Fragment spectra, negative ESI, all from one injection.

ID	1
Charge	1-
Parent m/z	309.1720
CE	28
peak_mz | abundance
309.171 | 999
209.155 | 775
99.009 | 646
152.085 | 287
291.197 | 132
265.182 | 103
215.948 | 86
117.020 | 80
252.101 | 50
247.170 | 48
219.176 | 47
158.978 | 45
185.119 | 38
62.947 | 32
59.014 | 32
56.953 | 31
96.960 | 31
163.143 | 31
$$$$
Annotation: The ion is C17H25O5-. (p = 1.00). Retention time: 127 s.
Peaks:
- 59.014 C2H3O2-
- 99.009 C4H3O3-
- 117.020 C4H5O4- loss of C13H20O
- 152.085 C9H12O2-•
- 185.119 C10H17O3- loss of C7H8O2
- 209.155 C13H21O2- loss of C4H4O3
- 219.176 C15H23O- loss of C2H2O4
- 247.170 C16H23O2- loss of CH2O3
- 265.182 C16H25O3- loss of CO2
- 309.171 C17H25O5- (precursor)

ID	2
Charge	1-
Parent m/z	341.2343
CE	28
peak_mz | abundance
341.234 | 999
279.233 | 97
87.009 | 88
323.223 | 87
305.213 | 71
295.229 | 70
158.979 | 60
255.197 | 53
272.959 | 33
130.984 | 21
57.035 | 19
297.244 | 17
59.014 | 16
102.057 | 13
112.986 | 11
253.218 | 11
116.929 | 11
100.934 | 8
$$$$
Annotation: Ion formula probably C19H33O5-. (p = 0.83). Retention time: 145 s.
Peaks:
- 57.035 C3H5O-
- 59.014 C2H3O2-
- 87.009 C3H3O3-
- 253.218 C16H29O2- loss of C3H4O3
- 255.197 C15H27O3- loss of C4H6O2
- 279.233 C18H31O2- loss of CH2O3
- 295.229 C18H31O3- loss of CH2O2
- 297.244 C18H33O3- loss of CO2
- 305.213 C19H29O3- loss of 2 H2O
- 323.223 C19H31O4- loss of H2O
- 341.234 C19H33O5- (precursor)

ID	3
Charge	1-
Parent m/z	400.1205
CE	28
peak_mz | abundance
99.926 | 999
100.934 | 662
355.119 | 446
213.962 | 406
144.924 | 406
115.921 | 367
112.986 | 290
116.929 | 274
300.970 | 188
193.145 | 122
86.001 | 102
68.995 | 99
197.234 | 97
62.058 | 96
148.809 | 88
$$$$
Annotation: No annotation. Retention time: 152 s.

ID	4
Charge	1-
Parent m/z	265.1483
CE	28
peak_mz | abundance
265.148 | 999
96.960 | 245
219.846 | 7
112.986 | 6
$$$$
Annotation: [M-H]- of C12H26O4S: Dodecyl sulfate, CCCCCCCCCCCCOS(=O)(=O)O, or an isomer much like it. Class: Organic sulfuric acids and derivatives. (p = 0.91). Retention time: 173 s.
Ranked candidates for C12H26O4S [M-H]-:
- 0.91 Dodecyl sulfate, CCCCCCCCCCCCOS(=O)(=O)O
- 0.09 something else
Peaks:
- 96.960 HO4S- loss of C12H24
- 265.148 C12H25O4S- (precursor)

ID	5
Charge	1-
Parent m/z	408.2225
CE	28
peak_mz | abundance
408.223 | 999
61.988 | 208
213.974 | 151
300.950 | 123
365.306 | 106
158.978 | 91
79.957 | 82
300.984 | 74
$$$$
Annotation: Unknown. Retention time: 195 s.

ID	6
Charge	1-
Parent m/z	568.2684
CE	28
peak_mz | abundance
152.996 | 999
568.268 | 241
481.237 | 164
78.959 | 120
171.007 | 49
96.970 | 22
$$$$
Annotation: The ion is C28H43NO9P-. Class: Glycerophospholipids. (p = 1.00). Retention time: 201 s.
Peaks:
- 78.959 O3P-
- 152.996 C3H6O5P-
- 171.007 C3H8O6P-
- 481.237 C25H38O7P- loss of C3H5NO2
- 568.268 C28H43NO9P- (precursor)

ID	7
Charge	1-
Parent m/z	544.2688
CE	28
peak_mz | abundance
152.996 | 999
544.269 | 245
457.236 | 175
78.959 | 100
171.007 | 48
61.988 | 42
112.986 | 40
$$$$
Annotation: The ion is C26H43NO9P-. (p = 1.00). Retention time: 213 s.
Peaks:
- 78.959 O3P-
- 152.996 C3H6O5P-
- 171.007 C3H8O6P-
- 457.236 C23H38O7P- loss of C3H5NO2
- 544.269 C26H43NO9P- (precursor)

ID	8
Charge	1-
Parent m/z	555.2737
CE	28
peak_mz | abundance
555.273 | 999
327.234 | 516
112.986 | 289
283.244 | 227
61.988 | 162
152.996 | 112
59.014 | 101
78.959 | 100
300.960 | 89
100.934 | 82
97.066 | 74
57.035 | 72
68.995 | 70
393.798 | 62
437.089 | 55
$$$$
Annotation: The ion is C28H44O9P-. Class: Glycerophospholipids. (p = 0.99). Retention time: 217 s.
Peaks:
- 57.035 C3H5O-
- 59.014 C2H3O2-
- 78.959 O3P-
- 97.066 C6H9O-
- 152.996 C3H6O5P-
- 283.244 C21H31-
- 327.234 C22H31O2-
- 555.273 C28H44O9P- (precursor)

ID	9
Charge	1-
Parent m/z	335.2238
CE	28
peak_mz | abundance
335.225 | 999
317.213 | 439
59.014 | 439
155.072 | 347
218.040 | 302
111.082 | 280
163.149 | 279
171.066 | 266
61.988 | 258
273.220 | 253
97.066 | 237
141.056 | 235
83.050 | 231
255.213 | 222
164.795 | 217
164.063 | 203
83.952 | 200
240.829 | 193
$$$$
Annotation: The ion is C20H31O4-. (p = 0.98). Retention time: 219 s.
Peaks:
- 59.014 C2H3O2-
- 83.050 C5H7O-
- 97.066 C6H9O-
- 111.082 C7H11O-
- 141.056 C7H9O3- loss of C13H22O
- 155.072 C8H11O3- loss of C12H20O
- 163.149 C12H19- loss of C8H12O4
- 164.063 C13H8-•
- 171.066 C8H11O4- loss of C12H20
- 255.213 C19H27- loss of CH4O4
- 317.213 C20H29O3- loss of H2O
- 335.225 C20H31O4- (precursor)

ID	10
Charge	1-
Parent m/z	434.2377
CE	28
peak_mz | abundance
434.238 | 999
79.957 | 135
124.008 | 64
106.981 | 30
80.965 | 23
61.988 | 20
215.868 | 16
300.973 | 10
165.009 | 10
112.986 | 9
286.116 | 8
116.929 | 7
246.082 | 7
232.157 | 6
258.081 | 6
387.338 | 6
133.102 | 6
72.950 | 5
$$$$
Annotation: The ion is C24H36NO4S-. Class: Fatty Acyls. (p = 0.98). Retention time: 225 s.
Peaks:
- 80.965 HO3S-
- 106.981 C2H3O3S-
- 124.008 C2H6NO3S-
- 133.102 C10H13-
- 246.082 C10H16NO4S- loss of C14H20
- 258.081 C11H16NO4S- loss of C13H20
- 434.238 C24H36NO4S- (precursor)

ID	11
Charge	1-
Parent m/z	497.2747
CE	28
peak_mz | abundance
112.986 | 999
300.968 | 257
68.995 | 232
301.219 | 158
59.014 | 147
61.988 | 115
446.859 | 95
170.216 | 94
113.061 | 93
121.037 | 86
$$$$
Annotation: The ion is C24H40F3O7-. This ion alone may not settle the call. (p = 0.97). Retention time: 226 s.
Peaks:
- 59.014 C2H3O2-
- 112.986 C2F3O2-
- 113.061 C6H9O2-
- 301.219 C17H30FO3- loss of C7H10F2O4

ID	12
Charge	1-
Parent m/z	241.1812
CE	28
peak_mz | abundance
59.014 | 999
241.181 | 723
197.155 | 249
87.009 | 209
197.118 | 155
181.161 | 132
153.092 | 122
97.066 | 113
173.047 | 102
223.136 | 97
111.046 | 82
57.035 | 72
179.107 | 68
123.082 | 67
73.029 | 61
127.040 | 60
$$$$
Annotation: The ion is C14H25O3-. (p = 0.96). Retention time: 229 s.
Peaks:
- 57.035 C3H5O- loss of C11H20O2
- 59.014 C2H3O2- loss of C12H22O
- 73.029 C3H5O2- loss of C11H20O
- 87.009 C3H3O3- loss of C11H22
- 97.066 C6H9O- loss of C8H16O2
- 111.046 C6H7O2- loss of C8H18O
- 123.082 C8H11O- loss of C6H14O2
- 127.040 C6H7O3- loss of C8H18
- 153.092 C9H13O2- loss of C5H12O
- 181.161 C12H21O- loss of C2H4O2
- 197.118 C11H17O3- loss of C3H8
- 197.155 C12H21O2- loss of C2H4O
- 241.181 C14H25O3- (precursor)

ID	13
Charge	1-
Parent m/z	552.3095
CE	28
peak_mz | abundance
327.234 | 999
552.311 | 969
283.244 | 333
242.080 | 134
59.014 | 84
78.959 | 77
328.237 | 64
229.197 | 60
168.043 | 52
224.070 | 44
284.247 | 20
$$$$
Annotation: The ion is C29H47NO7P-. Class: Glycerophospholipids. (p = 0.97). Retention time: 236 s.
Peaks:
- 59.014 C2H3O2-
- 78.959 O3P-
- 168.043 C4H11NO4P-
- 224.070 C7H15NO5P-
- 229.197 C17H25-
- 242.080 C7H17NO6P-
- 283.244 C21H31-
- 327.234 C22H31O2-
- 552.311 C29H47NO7P- (precursor)

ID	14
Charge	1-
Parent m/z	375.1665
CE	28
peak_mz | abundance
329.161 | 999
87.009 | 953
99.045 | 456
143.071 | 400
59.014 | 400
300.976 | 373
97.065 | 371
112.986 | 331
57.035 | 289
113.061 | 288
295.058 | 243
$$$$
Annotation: Ion formula probably C17H27O9-. This ion alone may not settle the call. (p = 0.73). Retention time: 241 s.
Peaks:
- 57.035 C3H5O-
- 59.014 C2H3O2-
- 87.009 C3H3O3-
- 97.065 C6H9O-
- 99.045 C5H7O2-
- 113.061 C6H9O2-
- 143.071 C7H11O3-
- 329.161 C16H25O7- loss of CH2O2

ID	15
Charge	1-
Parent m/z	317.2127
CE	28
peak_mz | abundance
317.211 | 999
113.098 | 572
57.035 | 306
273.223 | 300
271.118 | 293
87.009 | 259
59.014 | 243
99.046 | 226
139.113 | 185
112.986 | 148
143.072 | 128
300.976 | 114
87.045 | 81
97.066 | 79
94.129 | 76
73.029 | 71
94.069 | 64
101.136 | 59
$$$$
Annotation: The ion is C20H29O3-. (p = 1.00). Retention time: 241 s.
Peaks:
- 57.035 C3H5O-
- 59.014 C2H3O2-
- 73.029 C3H5O2-
- 87.009 C3H3O3-
- 87.045 C4H7O2-
- 97.066 C6H9O-
- 99.046 C5H7O2-
- 113.098 C7H13O-
- 139.113 C9H15O- loss of C11H14O2
- 143.072 C7H11O3- loss of C13H18
- 273.223 C19H29O- loss of CO2
- 317.211 C20H29O3- (precursor)

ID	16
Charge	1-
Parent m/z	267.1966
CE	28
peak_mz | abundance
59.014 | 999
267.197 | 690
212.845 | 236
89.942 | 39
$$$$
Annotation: The ion is C16H27O3-. (p = 0.93). Retention time: 243 s.
Peaks:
- 59.014 C2H3O2-
- 267.197 C16H27O3- (precursor)

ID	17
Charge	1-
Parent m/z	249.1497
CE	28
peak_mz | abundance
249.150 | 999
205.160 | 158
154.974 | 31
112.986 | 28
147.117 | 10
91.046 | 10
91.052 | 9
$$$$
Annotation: The ion is C15H21O3-. (p = 0.99). Retention time: 244 s.
Peaks:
- 147.117 C11H15- loss of C4H6O3
- 205.160 C14H21O- loss of CO2
- 249.150 C15H21O3- (precursor)

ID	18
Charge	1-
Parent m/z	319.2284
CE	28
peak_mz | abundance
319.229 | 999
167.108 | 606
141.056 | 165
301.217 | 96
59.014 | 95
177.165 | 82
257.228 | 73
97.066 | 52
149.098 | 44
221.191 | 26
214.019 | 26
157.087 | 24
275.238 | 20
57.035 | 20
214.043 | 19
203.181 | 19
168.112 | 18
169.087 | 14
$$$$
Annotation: The ion is C20H31O3-. Class: Fatty Acyls. (p = 1.00). Retention time: 249 s.
Peaks:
- 59.014 C2H3O2-
- 97.066 C6H9O-
- 141.056 C7H9O3- loss of C13H22
- 149.098 C10H13O- loss of C10H18O2
- 167.108 C10H15O2- loss of C10H16O
- 177.165 C13H21- loss of C7H10O3
- 221.191 C15H25O- loss of C5H6O2
- 257.228 C19H29- loss of CH2O3
- 301.217 C20H29O2- loss of H2O
- 319.229 C20H31O3- (precursor)

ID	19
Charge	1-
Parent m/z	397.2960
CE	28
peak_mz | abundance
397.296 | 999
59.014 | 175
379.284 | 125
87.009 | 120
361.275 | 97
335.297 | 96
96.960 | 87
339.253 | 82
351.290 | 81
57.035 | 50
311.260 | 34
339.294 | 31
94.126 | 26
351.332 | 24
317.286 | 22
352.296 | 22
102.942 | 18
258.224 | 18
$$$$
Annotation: The ion is C23H41O5-. (p = 0.99). Retention time: 250 s.
Peaks:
- 57.035 C3H5O-
- 59.014 C2H3O2-
- 87.009 C3H3O3-
- 311.260 C19H35O3- loss of C4H6O2
- 317.286 C22H37O- loss of CH4O4
- 335.297 C22H39O2- loss of CH2O3
- 351.290 C22H39O3- loss of CH2O2
- 361.275 C23H37O3- loss of 2 H2O
- 397.296 C23H41O5- (precursor)

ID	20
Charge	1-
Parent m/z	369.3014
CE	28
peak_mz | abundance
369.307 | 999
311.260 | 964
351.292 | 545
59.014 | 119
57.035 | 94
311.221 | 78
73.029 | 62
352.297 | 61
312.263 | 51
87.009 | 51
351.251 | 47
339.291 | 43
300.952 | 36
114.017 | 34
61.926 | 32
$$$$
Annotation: No annotation. Retention time: 253 s.

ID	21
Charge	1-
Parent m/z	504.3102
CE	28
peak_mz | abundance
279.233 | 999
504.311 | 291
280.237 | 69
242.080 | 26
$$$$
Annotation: Likely formula C25H48NO7P ([M-H]-, ion C25H47NO7P-). Class: Glycerophospholipids. (p = 0.99). Retention time: 254 s.
Ranked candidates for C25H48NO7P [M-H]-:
- 0.13 CCCCCC=CCC=CCCCCCCCC(=O)OCC(O)COP(=O)(O)OCCN(C)C (in silico)
- 0.13 CCCCCC=CCC=CCCCCCCCC(=O)OC(CO)COP(=O)(O)OCCN(C)C
- 0.74 something else
Peaks:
- 279.233 C18H31O2-
- 504.311 C25H47NO7P- (precursor)

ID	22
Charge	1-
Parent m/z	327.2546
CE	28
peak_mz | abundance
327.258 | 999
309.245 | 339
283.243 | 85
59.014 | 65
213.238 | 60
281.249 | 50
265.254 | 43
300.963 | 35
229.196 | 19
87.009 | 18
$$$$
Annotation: Unassigned. Retention time: 255 s.

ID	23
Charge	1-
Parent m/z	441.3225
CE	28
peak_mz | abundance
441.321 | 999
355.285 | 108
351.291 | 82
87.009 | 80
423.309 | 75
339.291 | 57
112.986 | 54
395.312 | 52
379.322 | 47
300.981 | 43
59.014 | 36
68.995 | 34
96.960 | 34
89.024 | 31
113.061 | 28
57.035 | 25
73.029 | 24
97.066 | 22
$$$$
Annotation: The ion is C25H45O6-. (p = 0.98). Retention time: 257 s.
Peaks:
- 57.035 C3H5O-
- 59.014 C2H3O2-
- 73.029 C3H5O2-
- 87.009 C3H3O3-
- 89.024 C3H5O3-
- 97.066 C6H9O-
- 113.061 C6H9O2-
- 339.291 C21H39O3- loss of C4H6O3
- 351.291 C22H39O3- loss of C3H6O3
- 355.285 C21H39O4- loss of C4H6O2
- 379.322 C24H43O3- loss of CH2O3
- 441.321 C25H45O6- (precursor)

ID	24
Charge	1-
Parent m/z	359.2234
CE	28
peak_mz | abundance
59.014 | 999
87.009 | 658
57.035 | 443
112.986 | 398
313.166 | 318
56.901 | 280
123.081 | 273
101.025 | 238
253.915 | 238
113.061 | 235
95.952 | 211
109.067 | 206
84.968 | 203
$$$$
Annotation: The ion is C22H31O4-. (p = 0.94). Retention time: 262 s.
Peaks:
- 57.035 C3H5O-
- 59.014 C2H3O2-
- 87.009 C3H3O3-
- 101.025 C4H5O3-
- 109.067 C7H9O-
- 113.061 C6H9O2-
- 123.081 C8H11O-

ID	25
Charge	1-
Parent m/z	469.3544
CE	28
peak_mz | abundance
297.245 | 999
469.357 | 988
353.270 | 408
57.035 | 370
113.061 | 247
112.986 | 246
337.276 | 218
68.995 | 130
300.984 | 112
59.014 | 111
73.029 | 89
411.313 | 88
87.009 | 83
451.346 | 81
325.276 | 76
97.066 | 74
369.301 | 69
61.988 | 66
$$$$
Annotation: Likely formula C27H50O6 ([M-H]-, ion C27H49O6-). (p = 0.96). Retention time: 267 s.
Peaks:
- 57.035 C3H5O-
- 59.014 C2H3O2-
- 73.029 C3H5O2-
- 87.009 C3H3O3-
- 97.066 C6H9O-
- 113.061 C6H9O2-
- 297.245 C18H33O3- loss of C9H16O3
- 325.276 C20H37O3- loss of C7H12O3
- 337.276 C21H37O3- loss of C6H12O3
- 353.270 C21H37O4- loss of C6H12O2
- 369.301 C22H41O4- loss of C5H8O2
- 411.313 C24H43O5- loss of C3H6O
- 469.357 C27H49O6- (precursor)

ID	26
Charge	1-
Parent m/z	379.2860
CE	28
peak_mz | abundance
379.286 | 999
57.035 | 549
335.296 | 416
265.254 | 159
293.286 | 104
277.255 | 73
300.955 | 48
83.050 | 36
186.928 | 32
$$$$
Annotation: Likely formula C23H40O4 ([M-H]-, ion C23H39O4-). (p = 0.99). Retention time: 270 s.
Peaks:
- 57.035 C3H5O-
- 83.050 C5H7O-
- 265.254 C18H33O- loss of C5H6O3
- 277.255 C19H33O- loss of C4H6O3
- 293.286 C20H37O- loss of C3H2O3
- 335.296 C22H39O2- loss of CO2
- 379.286 C23H39O4- (precursor)

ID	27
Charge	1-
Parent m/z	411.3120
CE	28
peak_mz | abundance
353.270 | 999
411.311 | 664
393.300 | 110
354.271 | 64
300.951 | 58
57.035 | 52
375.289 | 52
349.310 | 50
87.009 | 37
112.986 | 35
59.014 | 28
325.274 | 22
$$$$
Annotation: The ion is C24H43O5-. (p = 1.00). Retention time: 272 s.
Peaks:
- 57.035 C3H5O-
- 353.270 C21H37O4- loss of C3H6O
- 393.300 C24H41O4- loss of H2O
- 411.311 C24H43O5- (precursor)

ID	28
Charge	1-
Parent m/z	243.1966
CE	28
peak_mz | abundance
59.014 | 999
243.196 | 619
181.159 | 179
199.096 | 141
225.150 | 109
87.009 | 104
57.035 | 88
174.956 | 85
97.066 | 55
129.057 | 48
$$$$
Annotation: The ion is C14H27O3-. (p = 0.96). Retention time: 272 s.
Peaks:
- 57.035 C3H5O- loss of C11H22O2
- 59.014 C2H3O2- loss of C12H24O
- 87.009 C3H3O3- loss of C11H24
- 97.066 C6H9O- loss of C8H18O2
- 129.057 C6H9O3- loss of C8H18
- 181.159 C12H21O- loss of C2H6O2
- 243.196 C14H27O3- (precursor)

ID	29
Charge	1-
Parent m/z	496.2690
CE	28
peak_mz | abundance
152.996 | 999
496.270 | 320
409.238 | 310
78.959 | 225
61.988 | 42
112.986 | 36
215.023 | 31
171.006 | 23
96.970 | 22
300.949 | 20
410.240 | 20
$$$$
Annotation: C22H44NO9P, seen as [M-H]-: LPS 16:0. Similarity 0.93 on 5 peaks. Retention time: 275 s.
Peaks:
- 78.959 O3P-
- 96.970 H2O4P-
- 152.996 C3H6O5P-
- 409.238 C19H38O7P- loss of C3H5NO2
- 496.270 C22H43NO9P- (precursor)

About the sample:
Species: Mus musculus
Acquired on: Thermo Q Exactive HF hybrid Orbitrap
Material: liver
Medium: standard chow diet
Title: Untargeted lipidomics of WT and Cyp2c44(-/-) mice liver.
